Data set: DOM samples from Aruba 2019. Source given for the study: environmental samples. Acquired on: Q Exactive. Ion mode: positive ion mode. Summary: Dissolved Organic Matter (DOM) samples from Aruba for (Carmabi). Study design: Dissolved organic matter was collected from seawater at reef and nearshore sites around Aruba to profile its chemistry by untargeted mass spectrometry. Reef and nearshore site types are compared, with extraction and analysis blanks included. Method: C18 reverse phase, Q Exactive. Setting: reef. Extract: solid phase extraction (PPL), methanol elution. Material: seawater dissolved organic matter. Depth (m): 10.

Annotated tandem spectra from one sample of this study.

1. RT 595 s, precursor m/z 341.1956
267.122 27
235.097 45
207.101 100 C12H15O3+
137.132 21 C10H17+
135.117 24 C10H15+
123.117 24 C9H15+
121.101 33 C9H13+
111.081 19 C7H11O+
109.102 50 C8H13+
107.086 22 C8H11+
95.086 45 C7H11+
93.070 21 C7H9+
83.086 20 C6H11+
81.070 33 C6H9+
Result: Ion formula C18H29O6+; adduct and structure open.

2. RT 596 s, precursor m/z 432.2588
415.232 100 C21H35O8+ (NH3 lost)
215.128 27 C11H19O4+
201.112 36 C10H17O4+
183.102 8 C10H15O3+
179.107 5 C11H15O2+
147.065 25 C6H11O4+
129.055 39 C6H9O3+
111.044 34 C6H7O2+
101.060 17 C5H9O2+
83.050 6 C5H7O+
Result: Ion C21H38NO8+, likely [M+NH4]+ of C21H34O8; structure open.

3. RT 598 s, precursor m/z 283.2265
268.978 96
265.216 79 C17H29O2+ (H2O lost)
166.032 85
149.132 33 C11H17+
148.021 65
135.117 31 C10H15+
123.117 30 C9H15+
121.101 35 C9H13+
119.086 21 C9H11+
109.101 100 C8H13+
107.086 37 C8H11+
95.086 76 C7H11+
83.086 23 C6H11+
81.070 49 C6H9+
Result: Ion formula C17H31O3+; adduct and structure open.

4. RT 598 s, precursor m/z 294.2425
277.216 51 C18H29O2+ (NH3 lost)
196.170 38 C12H22NO+ (C6H10O lost)
179.143 100 C12H19O+
161.132 39 C12H17+
151.112 31 C10H15O+
151.096 55
135.117 41 C10H15+
121.101 28 C9H13+
107.086 28 C8H11+
99.081 53 C6H11O+
95.086 39 C7H11+
93.070 36 C7H9+
89.060 43
81.070 36 C6H9+
Result: Ion formula C18H32NO2+; adduct and structure open.

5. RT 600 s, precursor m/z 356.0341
356.034 5 precursor
221.020 23 C10H9N2S2+
191.993 6 C9H6NS2+
189.048 100 C10H9N2S+
167.994 30 C7H6NS2+
131.073 9
Result: Ion C17H14N3S3+, likely [M+H]+ of C17H13N3S3; structure open.

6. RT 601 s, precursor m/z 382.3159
365.290 29 C19H41O6+ (NH3 lost)
239.149 30 C10H23O6+
215.200 6
177.112 11 C8H17O4+
151.097 4 C6H15O4+
133.086 60 C6H13O3+
89.060 100 C4H9O2+
85.102 20 C6H13+
Result: Ion C19H44NO6+, likely [M+NH4]+ of C19H40O6; structure open.
Possible structures for C19H40O6 [M+NH4]+ (probability): 3,6,9,12,15-Pentaoxatetracosan-1-ol, CCCCCCCCCOCCOCCOCCOCCOCCO 30%; CC(C)CCCCCCOCCOCCOCCOCCOCCO 5%; CCCCCC(C)CCOCCOCCOCCOCCOCCO 3%; none of these 62%

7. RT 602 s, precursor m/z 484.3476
215.200 11 C13H27O2+
177.112 14 C8H17O4+
147.102 8 C7H15O3+
147.065 12 C6H11O4+
133.086 46 C6H13O3+
131.070 8 C6H11O3+
119.086 7 C9H11+
109.102 8 C8H13+
103.076 25 C5H11O2+
103.039 100 C4H7O3+
95.086 10 C7H11+
89.060 94 C4H9O2+
87.045 24 C4H7O2+
85.102 29 C6H13+
Result: Ion C23H50NO9+, likely [M+NH4]+ of C23H46O9; structure open.
Possible structures for C23H46O9 [M+NH4]+ (probability): CCCCCCCCCOCCOCCOCCOCCOCCOCCOCC(=O)O (in silico) 18%; none of these 82%

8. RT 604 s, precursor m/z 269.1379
237.112 38 C13H17O4+ (CH4O lost)
209.117 100 C12H17O3+ (C2H4O2 lost)
191.107 8 C12H15O2+ (C2H6O3 lost)
181.122 5 C11H17O2+ (C3H4O3 lost)
181.049 5 C9H9O4+ (C5H12O lost)
153.055 13 C8H9O3+
115.039 5 C5H7O3+
111.044 10 C6H7O2+
Result: Ion formula C14H21O5+; adduct and structure open.

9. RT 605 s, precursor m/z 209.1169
209.117 100 precursor
191.107 25 C12H15O2+ (H2O lost)
181.122 35 C11H17O2+ (CO lost)
163.112 13 C11H15O+ (CH2O2 lost)
153.055 30 C8H9O3+ (C4H8 lost)
149.096 7 C10H13O+ (C2H4O2 lost)
125.060 22 C7H9O2+ (C5H8O lost)
121.101 6 C9H13+ (C3H4O3 lost)
111.044 27 C6H7O2+ (C6H10O lost)
109.029 8 C6H5O2+
107.086 8 C8H11+
97.065 7 C6H9O+
93.070 7 C7H9+
83.050 17 C5H7O+
Result: Ion formula C12H17O3+; adduct and structure open.

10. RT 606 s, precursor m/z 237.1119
209.117 100 C12H17O3+ (CO lost)
191.107 31 C12H15O2+ (CH2O2 lost)
179.106 15 C11H15O2+ (C2H2O2 lost)
153.055 17 C8H9O3+ (C5H8O lost)
145.102 14 C11H13+ (C2H4O4 lost)
135.117 25 C10H15+
133.101 17 C10H13+
121.102 48 C9H13+
111.044 33 C6H7O2+
109.102 29 C8H13+
107.086 31 C8H11+
95.086 46 C7H11+
93.071 27 C7H9+
81.071 37 C6H9+
Result: Ion formula C13H17O4+; adduct and structure open.

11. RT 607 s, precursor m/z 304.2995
304.300 100 precursor
212.237 27 C14H30N+ (C7H8 lost)
91.055 45 C7H7+
Result: Ion formula C21H38N+; adduct and structure open.

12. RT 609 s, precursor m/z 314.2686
297.242 100 C18H33O3+ (NH3 lost)
279.231 29 C18H31O2+ (H2O + NH3 lost)
228.196 52 C13H26NO2+ (C5H10O lost)
212.201 44 C13H26NO+
195.174 28 C13H23O+
193.159 36
177.164 50
175.148 52
109.101 41 C8H13+
97.102 32 C7H13+
95.086 79 C7H11+
85.065 56 C5H9O+
83.086 28 C6H11+
81.070 36 C6H9+
Result: Ion formula C18H36NO3+; adduct and structure open.

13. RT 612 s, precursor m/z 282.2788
282.278 100 precursor
265.252 44 C18H33O+ (NH3 lost)
247.242 52 C18H31+ (H2O + NH3 lost)
149.132 33 C11H17+
135.117 43 C10H15+
121.101 40 C9H13+
114.092 29 C6H12NO+
111.117 32 C8H15+
109.102 34 C8H13+
107.086 25 C8H11+
97.102 74 C7H13+
95.086 55 C7H11+
83.086 69 C6H11+
81.070 45 C6H9+
Result: Ion formula C18H36NO+; adduct and structure open. Class: Fatty Acyls.

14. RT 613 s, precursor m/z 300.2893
282.279 100 C18H36NO+ (H2O lost)
265.252 27 C18H33O+ (H2O + NH3 lost)
247.242 31 C18H31+ (2 H2O + NH3 lost)
149.132 14 C11H17+
135.117 17 C10H15+
121.101 18 C9H13+
111.117 16 C8H15+
109.101 16 C8H13+
107.086 11 C8H11+
97.102 30 C7H13+
95.086 22 C7H11+
87.027 13
83.086 25 C6H11+
81.070 17 C6H9+
Result: Ion formula C18H38NO2+; adduct and structure open.

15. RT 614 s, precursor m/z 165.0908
165.091 21 precursor
137.096 19 C9H13O+ (CO lost)
135.080 100 C9H11O+ (CH2O lost)
122.073 7
107.086 24 C8H11+ (C2H2O2 lost)
105.070 11 C8H9+ (C2H4O2 lost)
91.055 7 C7H7+ (C3H6O2 lost)
79.055 11 C6H7+ (C4H6O2 lost)
Result: Ion formula C10H13O2+; adduct and structure open.

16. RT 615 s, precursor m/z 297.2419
279.231 19
279.158 16
181.048 12
167.032 31
151.075 17 C9H11O2+
137.086 10
136.084 18
135.081 100 C9H11O+
134.073 16 C9H10O+•
133.065 35 C9H9O+
109.101 22 C8H13+
105.070 24 C8H9+
95.086 15 C7H11+
81.071 12 C6H9+
Result: Ion formula C18H33O3+; adduct and structure open.

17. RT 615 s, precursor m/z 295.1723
295.172 12 precursor
277.162 18 C17H25OS+ (H2O lost)
179.052 15 C10H11OS+
167.052 11 C9H11OS+
165.037 44 C9H9OS+
151.075 19 C9H11O2+
135.080 100 C9H11O+
134.073 19 C9H10O+•
133.065 35 C9H9O+
105.070 24 C8H9+
Result: Tentative composition C17H27O2S+.

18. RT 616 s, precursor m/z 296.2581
296.258 18 precursor
279.231 43 C18H31O2+ (NH3 lost)
261.221 14 C18H29O+ (H2O + NH3 lost)
251.237 11 C17H31O+ (CH3NO lost)
183.138 55 C11H19O2+
169.159 11 C11H21O+
141.127 100 C9H17O+
139.112 18 C9H15O+
123.117 28 C9H15+
123.081 14 C8H11O+
121.101 40 C9H13+
95.086 17 C7H11+
93.070 11 C7H9+
81.070 54 C6H9+
Result: Ion formula C18H34NO2+; adduct and structure open.

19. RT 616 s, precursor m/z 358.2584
323.258 9
309.206 70 C18H29O4+ (CH7NO lost)
305.247 8
291.195 36 C18H27O3+ (CH9NO2 lost)
281.211 100 C17H29O3+ (C2H7NO2 lost)
277.180 46 C17H25O3+ (C2H11NO2 lost)
249.185 9 C16H25O2+
225.148 31 C13H21O3+
193.122 9 C12H17O2+
133.101 8 C10H13+
123.117 9 C9H15+
109.101 14 C8H13+
95.086 11 C7H11+
81.071 7 C6H9+
Result: Ion formula C19H36NO5+; adduct and structure open.

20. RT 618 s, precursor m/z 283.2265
265.217 100 C17H29O2+ (H2O lost)
265.159 33
223.147 30
223.095 97
199.148 37 C15H19+ (C2H12O3 lost)
149.096 31 C10H13O+
147.117 33 C11H15+
135.117 47 C10H15+
121.101 50 C9H13+
109.101 42 C8H13+
107.086 46 C8H11+
95.086 82 C7H11+
93.070 37 C7H9+
81.070 52 C6H9+
Result: Ion formula C17H31O3+; adduct and structure open.
